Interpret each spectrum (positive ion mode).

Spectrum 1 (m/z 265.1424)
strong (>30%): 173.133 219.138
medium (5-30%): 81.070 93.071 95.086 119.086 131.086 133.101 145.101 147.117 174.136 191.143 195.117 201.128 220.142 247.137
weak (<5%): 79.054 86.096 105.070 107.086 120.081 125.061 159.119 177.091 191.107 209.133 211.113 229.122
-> Likely formula C15H20O4 ([M+H]+, ion C15H21O4+). Estimated probability 0.97. tR 2.9 min.
Annotated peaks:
m/z 229.122 C15H17O2+ loss of 2 H2O
m/z 219.138 C14H19O2+ loss of CH2O2
m/z 201.128 C14H17O+ loss of CH2O2 + H2O
m/z 191.143 C13H19O+ loss of C2H2O3
m/z 191.107 C12H15O2+ loss of C3H6O2
m/z 177.091 C11H13O2+ loss of C4H8O2
m/z 173.133 C13H17+ loss of C2H4O4
m/z 147.117 C11H15+ loss of C4H6O4
m/z 145.101 C11H13+ loss of C4H8O4
m/z 133.101 C10H13+ loss of C5H8O4
m/z 131.086 C10H11+ loss of C5H10O4
m/z 119.086 C9H11+ loss of C6H10O4
m/z 107.086 C8H11+ loss of C7H10O4
m/z 105.070 C8H9+ loss of C7H12O4
m/z 95.086 C7H11+ loss of C8H10O4
m/z 93.071 C7H9+ loss of C8H12O4
m/z 81.070 C6H9+ loss of C9H12O4
Structure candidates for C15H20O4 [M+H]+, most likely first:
C=C1C(=O)OCC1CC=C(C)CC1CC(C)C(=O)O1, p=0.22
coriolopsin B, CC1(C)CC2=C(C(=O)O)C3CCC(C)(OC3=O)C2C1, p=0.03
not listed, p=0.75

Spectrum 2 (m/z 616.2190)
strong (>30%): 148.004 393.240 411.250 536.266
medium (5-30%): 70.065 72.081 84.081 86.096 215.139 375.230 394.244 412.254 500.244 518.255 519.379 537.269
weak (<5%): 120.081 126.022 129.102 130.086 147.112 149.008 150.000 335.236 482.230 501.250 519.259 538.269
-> Likely formula C26H43NO10S2 ([M+Na]+, ion C26H43NNaO10S2+). Class: Steroids and steroid derivatives. Estimated probability 0.98. tR 2.9 min.
Annotated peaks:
m/z 536.266 C26H43NNaO7S+ loss of SO3
m/z 518.255 C26H41NNaO6S+ loss of H2O4S
m/z 411.250 C24H36NaO4+
m/z 86.096 C5H12N+
m/z 84.081 C5H10N+
m/z 72.081 C4H10N+
m/z 70.065 C4H8N+
Structure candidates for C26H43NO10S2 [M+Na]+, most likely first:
CC(CCC(=O)NCCS(=O)(=O)O)C1CCC2C3C(=O)CC4CC(OS(=O)(=O)O)CCC4(C)C3CC(O)C12C (in silico), p=0.07
CC(CCC(=O)NCCS(=O)(=O)O)C1CCC2C3C(OS(=O)(=O)O)CC4CC(=O)CCC4(C)C3CC(O)C12C (in silico), p=0.04
not listed, p=0.89

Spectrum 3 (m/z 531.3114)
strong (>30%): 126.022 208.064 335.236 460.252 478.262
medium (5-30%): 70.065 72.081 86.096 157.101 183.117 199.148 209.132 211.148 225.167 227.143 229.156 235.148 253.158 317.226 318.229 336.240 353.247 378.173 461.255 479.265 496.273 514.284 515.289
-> Likely formula C26H43NO7S ([M+NH4]+, ion C26H47N2O7S+). Class: Steroids and steroid derivatives. Estimated probability 0.95. tR 3.0 min.
Annotated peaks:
m/z 514.284 C26H44NO7S+ loss of NH3
m/z 496.273 C26H42NO6S+ loss of H2O + NH3
m/z 478.262 C26H40NO5S+ loss of 2 H2O + NH3
m/z 460.252 C26H38NO4S+ loss of H9NO3
m/z 229.156 C11H21N2O3+
m/z 227.143 C16H19O+
m/z 225.167 C14H25S+
m/z 211.148 C16H19+
m/z 208.064 C7H14NO4S+
m/z 199.148 C15H19+
m/z 183.117 C14H15+
m/z 157.101 C12H13+
m/z 126.022 C2H8NO3S+
m/z 86.096 C5H12N+
m/z 72.081 C4H10N+
m/z 70.065 C4H8N+
Structure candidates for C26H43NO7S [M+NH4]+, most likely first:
7-oxo-taurodeoxycholate, CC(CCC(=O)NCCS(=O)(=O)O)C1CCC2C3C(=O)CC4CC(O)CCC4(C)C3CC(O)C12C, p=0.44
not listed, p=0.56

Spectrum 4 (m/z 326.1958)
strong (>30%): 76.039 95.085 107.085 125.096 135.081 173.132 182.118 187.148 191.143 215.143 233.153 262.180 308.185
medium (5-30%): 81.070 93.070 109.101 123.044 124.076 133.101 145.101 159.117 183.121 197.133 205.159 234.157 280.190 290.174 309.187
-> Composition C17H28NO5+; not identified further. Estimated probability 0.98. tR 3.0 min.
Annotated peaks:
m/z 308.185 C17H26NO4+ loss of H2O
m/z 290.174 C17H24NO3+ loss of 2 H2O
m/z 280.190 C16H26NO3+ loss of CH2O2
m/z 262.180 C16H24NO2+ loss of CH2O2 + H2O
m/z 233.153 C15H21O2+ loss of C2H7NO3
m/z 215.143 C15H19O+ loss of C2H9NO4
m/z 205.159 C14H21O+ loss of C3H7NO4
m/z 197.133 C15H17+ loss of C2H11NO5
m/z 191.143 C13H19O+ loss of C4H9NO4
m/z 187.148 C14H19+ loss of C3H9NO5
m/z 182.118 C10H16NO2+ loss of C7H12O3
m/z 173.132 C13H17+ loss of C4H11NO5
m/z 159.117 C12H15+ loss of C5H13NO5
m/z 145.101 C11H13+ loss of C6H15NO5
m/z 135.081 C9H11O+ loss of C8H17NO4
m/z 133.101 C10H13+ loss of C7H15NO5
m/z 125.096 C8H13O+
m/z 124.076 C7H10NO+
m/z 123.044 C7H7O2+
m/z 109.101 C8H13+
m/z 107.085 C8H11+
m/z 95.085 C7H11+
m/z 93.070 C7H9+
m/z 81.070 C6H9+
m/z 76.039 C2H6NO2+

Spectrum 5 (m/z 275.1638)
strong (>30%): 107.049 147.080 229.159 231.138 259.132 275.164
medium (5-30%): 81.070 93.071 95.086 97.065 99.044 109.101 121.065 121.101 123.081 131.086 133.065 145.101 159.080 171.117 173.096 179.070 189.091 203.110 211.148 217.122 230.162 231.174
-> Composition C17H23O3+; not identified further. Estimated probability 1.00. tR 3.0 min.
Annotated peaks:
m/z 275.164 C17H23O3+ (precursor)
m/z 259.132 C16H19O3+ loss of CH4
m/z 231.174 C16H23O+ loss of CO2
m/z 231.138 C15H19O2+ loss of C2H4O
m/z 229.159 C16H21O+ loss of CH2O2
m/z 217.122 C14H17O2+ loss of C3H6O
m/z 211.148 C16H19+ loss of CH2O2 + H2O
m/z 189.091 C12H13O2+ loss of C5H10O
m/z 179.070 C10H11O3+ loss of C7H12
m/z 173.096 C12H13O+ loss of C5H10O2
m/z 171.117 C13H15+ loss of C4H8O3
m/z 159.080 C11H11O+ loss of C6H12O2
m/z 147.080 C10H11O+ loss of C7H12O2
m/z 145.101 C11H13+ loss of C6H10O3
m/z 133.065 C9H9O+ loss of C8H14O2
m/z 131.086 C10H11+ loss of C7H12O3
m/z 123.081 C8H11O+ loss of C9H12O2
m/z 121.101 C9H13+ loss of C8H10O3
m/z 121.065 C8H9O+ loss of C9H14O2
m/z 109.101 C8H13+ loss of C9H10O3
m/z 107.049 C7H7O+ loss of C10H16O2
m/z 99.044 C5H7O2+ loss of C12H16O
m/z 97.065 C6H9O+ loss of C11H14O2
m/z 95.086 C7H11+ loss of C10H12O3
m/z 93.071 C7H9+ loss of C10H14O3
m/z 81.070 C6H9+ loss of C11H14O3

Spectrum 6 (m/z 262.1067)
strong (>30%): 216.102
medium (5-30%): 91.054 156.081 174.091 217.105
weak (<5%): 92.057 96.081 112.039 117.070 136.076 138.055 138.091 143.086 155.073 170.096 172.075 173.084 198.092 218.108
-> Likely formula C14H15NO4 ([M+H]+, ion C14H16NO4+). Estimated probability 0.97. tR 3.0 min.
Annotated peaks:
m/z 216.102 C13H14NO2+ loss of CH2O2
m/z 198.092 C13H12NO+ loss of CH2O2 + H2O
m/z 174.091 C11H12NO+ loss of C3H4O3
m/z 156.081 C11H10N+ loss of C3H6O4
m/z 91.054 C7H7+ loss of C7H9NO4

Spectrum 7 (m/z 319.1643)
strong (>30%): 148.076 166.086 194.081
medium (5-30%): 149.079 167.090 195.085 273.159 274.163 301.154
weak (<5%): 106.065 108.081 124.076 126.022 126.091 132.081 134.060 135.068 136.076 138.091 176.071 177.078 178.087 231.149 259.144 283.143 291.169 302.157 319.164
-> Likely formula C17H22N2O4 ([M+H]+, ion C17H23N2O4+). Estimated probability 0.96. tR 3.0 min.
Annotated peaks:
m/z 319.164 C17H23N2O4+ (precursor)
m/z 301.154 C17H21N2O3+ loss of H2O
m/z 291.169 C16H23N2O3+ loss of CO
m/z 273.159 C16H21N2O2+ loss of CH2O2
m/z 231.149 C14H19N2O+ loss of C3H4O3
m/z 194.081 C10H12NO3+ loss of C7H11NO
m/z 176.071 C10H10NO2+ loss of C7H13NO2
m/z 166.086 C9H12NO2+ loss of C8H11NO2
m/z 148.076 C9H10NO+ loss of C8H13NO3
m/z 124.076 C7H10NO+ loss of C10H13NO3

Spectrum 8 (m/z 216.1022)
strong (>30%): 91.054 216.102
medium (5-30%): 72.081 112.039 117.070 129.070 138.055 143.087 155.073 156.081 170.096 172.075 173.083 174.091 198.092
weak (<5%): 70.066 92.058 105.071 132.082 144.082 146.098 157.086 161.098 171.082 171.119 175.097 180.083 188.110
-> Composition C13H14NO2+; not identified further. Estimated probability 0.99. tR 3.1 min.
Annotated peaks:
m/z 216.102 C13H14NO2+ (precursor)
m/z 198.092 C13H12NO+ loss of H2O
m/z 174.091 C11H12NO+ loss of C2H2O
m/z 173.083 C11H11NO+•
m/z 172.075 C11H10NO+ loss of C2H4O
m/z 170.096 C12H12N+ loss of CH2O2
m/z 156.081 C11H10N+ loss of C2H4O2
m/z 155.073 C11H9N+•
m/z 138.055 C7H8NO2+ loss of C6H6
m/z 129.070 C10H9+ loss of C3H5NO2
m/z 117.070 C9H9+ loss of C4H5NO2
m/z 112.039 C5H6NO2+ loss of C8H8
m/z 105.071 C8H9+ loss of C5H5NO2
m/z 91.054 C7H7+ loss of C6H7NO2
m/z 70.066 C4H8N+ loss of C9H6O2

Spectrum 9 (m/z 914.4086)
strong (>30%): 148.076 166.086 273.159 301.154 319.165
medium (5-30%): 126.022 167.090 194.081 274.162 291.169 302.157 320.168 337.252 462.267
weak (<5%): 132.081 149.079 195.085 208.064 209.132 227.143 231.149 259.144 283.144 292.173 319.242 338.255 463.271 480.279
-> No annotation. tR 3.1 min.

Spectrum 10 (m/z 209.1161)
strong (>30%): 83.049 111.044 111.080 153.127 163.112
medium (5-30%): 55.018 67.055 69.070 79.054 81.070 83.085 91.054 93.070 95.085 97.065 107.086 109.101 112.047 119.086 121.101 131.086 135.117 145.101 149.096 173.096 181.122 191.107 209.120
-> Composition C12H17O3+; not identified further. Estimated probability 1.00. tR 3.1 min.
Annotated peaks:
m/z 191.107 C12H15O2+ loss of H2O
m/z 181.122 C11H17O2+ loss of CO
m/z 173.096 C12H13O+ loss of 2 H2O
m/z 163.112 C11H15O+ loss of CH2O2
m/z 153.127 C10H17O+ loss of C2O2
m/z 149.096 C10H13O+ loss of C2H4O2
m/z 145.101 C11H13+ loss of CH2O2 + H2O
m/z 135.117 C10H15+ loss of C2H2O3
m/z 131.086 C10H11+ loss of C2H6O3
m/z 121.101 C9H13+ loss of C3H4O3
m/z 119.086 C9H11+ loss of C3H6O3
m/z 111.080 C7H11O+ loss of C5H6O2
m/z 111.044 C6H7O2+ loss of C6H10O
m/z 109.101 C8H13+ loss of C4H4O3
m/z 107.086 C8H11+ loss of C4H6O3
m/z 97.065 C6H9O+ loss of C6H8O2
m/z 95.085 C7H11+ loss of C5H6O3
m/z 93.070 C7H9+ loss of C5H8O3
m/z 91.054 C7H7+ loss of C5H10O3
m/z 83.085 C6H11+ loss of C6H6O3
m/z 83.049 C5H7O+ loss of C7H10O2
m/z 81.070 C6H9+ loss of C6H8O3
m/z 79.054 C6H7+ loss of C6H10O3
m/z 69.070 C5H9+ loss of C7H8O3
m/z 67.055 C5H7+ loss of C7H10O3
m/z 55.018 C3H3O+ loss of C9H14O2

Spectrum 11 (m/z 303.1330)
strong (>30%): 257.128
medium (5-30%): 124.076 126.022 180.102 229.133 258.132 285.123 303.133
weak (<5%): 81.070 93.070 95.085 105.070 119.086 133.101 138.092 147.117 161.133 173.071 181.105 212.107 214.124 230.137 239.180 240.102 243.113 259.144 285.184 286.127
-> Composition C16H19N2O4+; not identified further. Estimated probability 0.99. tR 3.1 min.
Annotated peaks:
m/z 303.133 C16H19N2O4+ (precursor)
m/z 285.123 C16H17N2O3+ loss of H2O
m/z 257.128 C15H17N2O2+ loss of CH2O2
m/z 229.133 C14H17N2O+ loss of C2H2O3
m/z 180.102 C10H14NO2+ loss of C6H5NO2
m/z 124.076 C7H10NO+ loss of C9H9NO3

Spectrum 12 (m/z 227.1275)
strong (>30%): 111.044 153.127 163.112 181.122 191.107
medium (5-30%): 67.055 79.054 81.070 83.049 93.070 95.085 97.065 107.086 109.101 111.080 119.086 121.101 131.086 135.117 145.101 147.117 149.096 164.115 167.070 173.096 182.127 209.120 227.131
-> Composition C12H19O4+; not identified further. Estimated probability 1.00. tR 3.1 min.
Annotated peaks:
m/z 191.107 C12H15O2+ loss of 2 H2O
m/z 181.122 C11H17O2+ loss of CH2O2
m/z 173.096 C12H13O+ loss of 3 H2O
m/z 167.070 C9H11O3+ loss of C3H8O
m/z 163.112 C11H15O+ loss of CH2O2 + H2O
m/z 153.127 C10H17O+ loss of C2H2O3
m/z 149.096 C10H13O+ loss of C2H6O3
m/z 147.117 C11H15+ loss of CH4O4
m/z 145.101 C11H13+ loss of CH6O4
m/z 135.117 C10H15+ loss of C2H4O4
m/z 131.086 C10H11+ loss of C2H8O4
m/z 121.101 C9H13+ loss of C3H6O4
m/z 119.086 C9H11+ loss of C3H8O4
m/z 111.080 C7H11O+ loss of C5H8O3
m/z 111.044 C6H7O2+ loss of C6H12O2
m/z 109.101 C8H13+ loss of C4H6O4
m/z 107.086 C8H11+ loss of C4H8O4
m/z 97.065 C6H9O+ loss of C6H10O3
m/z 95.085 C7H11+ loss of C5H8O4
m/z 93.070 C7H9+ loss of C5H10O4
m/z 83.049 C5H7O+ loss of C7H12O3
m/z 81.070 C6H9+ loss of C6H10O4
m/z 79.054 C6H7+ loss of C6H12O4
m/z 67.055 C5H7+ loss of C7H12O4

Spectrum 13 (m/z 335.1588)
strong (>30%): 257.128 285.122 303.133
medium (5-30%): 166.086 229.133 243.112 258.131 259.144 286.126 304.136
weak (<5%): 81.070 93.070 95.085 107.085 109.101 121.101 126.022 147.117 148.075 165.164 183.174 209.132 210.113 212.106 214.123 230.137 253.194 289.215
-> Likely formula C17H22N2O5 ([M+H]+, ion C17H23N2O5+). Estimated probability 0.97. tR 3.1 min.
Annotated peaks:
m/z 303.133 C16H19N2O4+ loss of CH4O
m/z 285.122 C16H17N2O3+ loss of CH6O2
m/z 259.144 C15H19N2O2+ loss of C2H4O3
m/z 257.128 C15H17N2O2+ loss of C2H6O3
m/z 243.112 C14H15N2O2+ loss of C3H8O3
m/z 229.133 C14H17N2O+ loss of C3H6O4
m/z 166.086 C9H12NO2+ loss of C8H11NO3
m/z 109.101 C8H13+

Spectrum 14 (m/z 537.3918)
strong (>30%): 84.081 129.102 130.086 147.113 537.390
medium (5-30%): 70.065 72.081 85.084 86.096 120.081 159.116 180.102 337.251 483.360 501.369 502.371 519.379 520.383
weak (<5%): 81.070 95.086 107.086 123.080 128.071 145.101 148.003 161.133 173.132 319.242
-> Likely formula C30H52N2O6 ([M+H]+, ion C30H53N2O6+). Class: Steroids and steroid derivatives. Estimated probability 0.98. tR 3.1 min.
Annotated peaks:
m/z 537.390 C30H53N2O6+ (precursor)
m/z 519.379 C30H51N2O5+ loss of H2O
m/z 501.369 C30H49N2O4+ loss of 2 H2O
m/z 483.360 C30H47N2O3+ loss of 3 H2O
m/z 180.102 C10H14NO2+
m/z 173.132 C13H17+
m/z 161.133 C12H17+
m/z 159.116 C12H15+
m/z 147.113 C6H15N2O2+
m/z 130.086 C6H12NO2+
m/z 129.102 C6H13N2O+
m/z 120.081 C8H10N+
m/z 107.086 C8H11+
m/z 95.086 C7H11+
m/z 86.096 C5H12N+
m/z 84.081 C5H10N+
m/z 72.081 C4H10N+
m/z 70.065 C4H8N+
Structure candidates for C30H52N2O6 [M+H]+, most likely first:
Lys-bMCA, CC(CCC(=O)NC(CCCCN)C(=O)O)C1CCC2C3C(O)C(O)C4CC(O)CCC4(C)C3CCC12C (in silico), p=0.07
Lys-CA, CC(CCC(=O)NC(CCCCN)C(=O)O)C1CCC2C3C(O)CC4CC(O)CCC4(C)C3CC(O)C12C, p=0.05
not listed, p=0.88

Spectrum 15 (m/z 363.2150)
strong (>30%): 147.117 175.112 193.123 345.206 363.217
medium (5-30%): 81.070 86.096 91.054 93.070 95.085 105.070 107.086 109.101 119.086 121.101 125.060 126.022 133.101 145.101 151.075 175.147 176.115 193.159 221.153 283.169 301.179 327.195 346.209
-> Composition C21H31O5+; not identified further. Estimated probability 1.00. tR 3.2 min.
Annotated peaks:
m/z 363.217 C21H31O5+ (precursor)
m/z 345.206 C21H29O4+ loss of H2O
m/z 327.195 C21H27O3+ loss of 2 H2O
m/z 301.179 C19H25O3+ loss of C2H6O2
m/z 283.169 C19H23O2+ loss of C2H8O3
m/z 221.153 C14H21O2+ loss of C7H10O3
m/z 193.159 C13H21O+ loss of C8H10O4
m/z 193.123 C12H17O2+ loss of C9H14O3
m/z 175.147 C13H19+ loss of C8H12O5
m/z 175.112 C12H15O+ loss of C9H16O4
m/z 151.075 C9H11O2+
m/z 147.117 C11H15+
m/z 145.101 C11H13+
m/z 133.101 C10H13+
m/z 125.060 C7H9O2+
m/z 121.101 C9H13+
m/z 119.086 C9H11+
m/z 109.101 C8H13+
m/z 107.086 C8H11+
m/z 105.070 C8H9+
m/z 95.085 C7H11+
m/z 93.070 C7H9+
m/z 91.054 C7H7+
m/z 81.070 C6H9+
Structure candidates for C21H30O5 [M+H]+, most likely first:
Poststerone, CC(=O)C1CCC2(O)C3=CC(=O)C4CC(O)C(O)CC4(C)C3CCC12C, p=0.12
Chaetopenoid D, CCC(C=CC=CC(=O)OC1C=CC2=CC(O)C(O)CC2(C)C1C)CO, p=0.11
not listed, p=0.77

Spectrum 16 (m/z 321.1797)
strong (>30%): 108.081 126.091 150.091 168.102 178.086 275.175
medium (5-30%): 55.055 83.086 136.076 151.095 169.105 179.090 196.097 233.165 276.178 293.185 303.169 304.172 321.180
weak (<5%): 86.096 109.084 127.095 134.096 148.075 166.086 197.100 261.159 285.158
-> Likely formula C17H24N2O4 ([M+H]+, ion C17H25N2O4+). Estimated probability 0.92. tR 3.2 min.
Annotated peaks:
m/z 321.180 C17H25N2O4+ (precursor)
m/z 303.169 C17H23N2O3+ loss of H2O
m/z 293.185 C16H25N2O3+ loss of CO
m/z 275.175 C16H23N2O2+ loss of CH2O2
m/z 233.165 C14H21N2O+ loss of C3H4O3
m/z 196.097 C10H14NO3+ loss of C7H11NO
m/z 178.086 C10H12NO2+ loss of C7H13NO2
m/z 168.102 C9H14NO2+ loss of C8H11NO2
m/z 150.091 C9H12NO+ loss of C8H13NO3
m/z 136.076 C8H10NO+ loss of C9H15NO3
m/z 134.096 C9H12N+ loss of C8H13NO4
m/z 126.091 C7H12NO+ loss of C10H13NO3
m/z 108.081 C7H10N+
m/z 83.086 C6H11+
m/z 55.055 C4H7+

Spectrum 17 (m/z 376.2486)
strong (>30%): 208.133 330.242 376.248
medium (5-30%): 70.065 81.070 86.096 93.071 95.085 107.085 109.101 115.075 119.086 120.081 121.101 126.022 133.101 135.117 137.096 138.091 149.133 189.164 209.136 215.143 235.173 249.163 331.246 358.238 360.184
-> Likely formula C22H33NO4 ([M+H]+, ion C22H34NO4+). Estimated probability 0.87. tR 3.2 min.
Annotated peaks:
m/z 376.248 C22H34NO4+ (precursor)
m/z 358.238 C22H32NO3+ loss of H2O
m/z 330.242 C21H32NO2+ loss of CH2O2
m/z 249.163 C19H21+ loss of C3H13NO4
m/z 215.143 C15H19O+ loss of C7H15NO3
m/z 208.133 C12H18NO2+ loss of C10H16O2
m/z 189.164 C14H21+ loss of C8H13NO4
m/z 149.133 C11H17+
m/z 138.091 C8H12NO+
m/z 137.096 C9H13O+
m/z 135.117 C10H15+
m/z 133.101 C10H13+
m/z 121.101 C9H13+
m/z 120.081 C8H10N+
m/z 119.086 C9H11+
m/z 115.075 C6H11O2+
m/z 109.101 C8H13+
m/z 107.085 C8H11+
m/z 95.085 C7H11+
m/z 93.071 C7H9+
m/z 86.096 C5H12N+
m/z 81.070 C6H9+
m/z 70.065 C4H8N+
Structure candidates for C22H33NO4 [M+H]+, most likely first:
CC1(C(=O)O)CCCC2(C)C1CCC1(C)C3=C(CCC12)CN(CCO)C3=O (in silico), p=0.12
CC1(C(=O)O)CCCC2(C)C1CCC1(C)C3=C(CCC12)C(=O)N(CCO)C3 (in silico), p=0.03
not listed, p=0.85

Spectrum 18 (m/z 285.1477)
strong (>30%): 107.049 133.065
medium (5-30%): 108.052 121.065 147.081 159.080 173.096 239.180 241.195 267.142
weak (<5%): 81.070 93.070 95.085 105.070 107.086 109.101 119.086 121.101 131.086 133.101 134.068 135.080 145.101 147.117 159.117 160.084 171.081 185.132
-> Composition C18H21O3+; not identified further. Estimated probability 1.00. tR 3.2 min.
Annotated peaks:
m/z 173.096 C12H13O+ loss of C6H8O2
m/z 159.080 C11H11O+ loss of C7H10O2
m/z 147.117 C11H15+ loss of C7H6O3
m/z 147.081 C10H11O+ loss of C8H10O2
m/z 135.080 C9H11O+ loss of C9H10O2
m/z 133.065 C9H9O+ loss of C9H12O2
m/z 121.065 C8H9O+ loss of C10H12O2
m/z 107.049 C7H7O+ loss of C11H14O2
m/z 95.085 C7H11+ loss of C11H10O3
m/z 81.070 C6H9+

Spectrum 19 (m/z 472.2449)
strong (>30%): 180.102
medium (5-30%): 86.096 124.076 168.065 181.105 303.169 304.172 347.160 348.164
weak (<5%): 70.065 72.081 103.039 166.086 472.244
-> No confident match or formula. tR 3.3 min.

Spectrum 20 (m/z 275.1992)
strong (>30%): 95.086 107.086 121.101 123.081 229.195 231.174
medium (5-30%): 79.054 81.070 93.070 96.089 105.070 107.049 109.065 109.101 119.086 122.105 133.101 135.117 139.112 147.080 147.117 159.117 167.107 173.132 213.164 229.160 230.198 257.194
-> Composition C18H27O2+; not identified further. Estimated probability 1.00. tR 3.3 min.
Annotated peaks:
m/z 231.174 C16H23O+ loss of C2H4O
m/z 229.195 C17H25+ loss of CH2O2
m/z 229.160 C16H21O+ loss of C2H6O
m/z 213.164 C16H21+ loss of C2H6O2
m/z 173.132 C13H17+ loss of C5H10O2
m/z 167.107 C10H15O2+ loss of C8H12
m/z 159.117 C12H15+ loss of C6H12O2
m/z 147.117 C11H15+ loss of C7H12O2
m/z 147.080 C10H11O+ loss of C8H16O
m/z 139.112 C9H15O+ loss of C9H12O
m/z 135.117 C10H15+ loss of C8H12O2
m/z 133.101 C10H13+ loss of C8H14O2
m/z 123.081 C8H11O+ loss of C10H16O
m/z 121.101 C9H13+ loss of C9H14O2
m/z 119.086 C9H11+ loss of C9H16O2
m/z 109.101 C8H13+ loss of C10H14O2
m/z 109.065 C7H9O+ loss of C11H18O
m/z 107.086 C8H11+ loss of C10H16O2
m/z 107.049 C7H7O+ loss of C11H20O
m/z 105.070 C8H9+ loss of C10H18O2
m/z 95.086 C7H11+ loss of C11H16O2
m/z 93.070 C7H9+ loss of C11H18O2
m/z 81.070 C6H9+ loss of C12H18O2
m/z 79.054 C6H7+ loss of C12H20O2

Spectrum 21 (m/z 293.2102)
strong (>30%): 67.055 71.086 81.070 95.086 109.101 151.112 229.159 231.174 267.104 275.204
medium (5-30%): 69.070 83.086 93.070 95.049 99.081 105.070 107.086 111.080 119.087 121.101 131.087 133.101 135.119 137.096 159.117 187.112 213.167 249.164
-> No confident match or formula. tR 3.3 min.

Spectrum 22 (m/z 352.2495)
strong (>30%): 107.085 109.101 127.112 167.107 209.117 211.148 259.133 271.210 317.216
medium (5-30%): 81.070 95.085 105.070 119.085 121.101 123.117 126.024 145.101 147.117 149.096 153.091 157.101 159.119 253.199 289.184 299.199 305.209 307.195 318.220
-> Likely formula C20H30O4 ([M+NH4]+, ion C20H34NO4+). Estimated probability 0.91. tR 3.3 min.
Annotated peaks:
m/z 305.209 C19H29O3+ loss of CH5NO
m/z 299.199 C20H27O2+ loss of 2 H2O + NH3
m/z 209.117 C12H17O3+ loss of C8H17NO
m/z 167.107 C10H15O2+ loss of C10H19NO2
m/z 157.101 C12H13+ loss of C8H21NO4
m/z 153.091 C9H13O2+ loss of C11H21NO2
m/z 149.096 C10H13O+
m/z 147.117 C11H15+
m/z 145.101 C11H13+
m/z 127.112 C8H15O+
m/z 123.117 C9H15+
m/z 121.101 C9H13+
m/z 119.085 C9H11+
m/z 109.101 C8H13+
m/z 107.085 C8H11+
m/z 105.070 C8H9+
m/z 95.085 C7H11+
m/z 81.070 C6H9+

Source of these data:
Source: Mus musculus
Instrument: Q-Exactive
Preparation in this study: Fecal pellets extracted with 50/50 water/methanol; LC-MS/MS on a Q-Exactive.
Cage: 3
Extract: 50/50 water/methanol
Treatment: room air control
Latitude and longitude as deposited: 32.84 N, 117.26 W
Time: collection 12
Medium: high-fat diet
Dose: 8 weeks
Setting: On counter
Genotype: LDLR knockout
Material: feces
Dataset: Mouse Fecal Metabolites
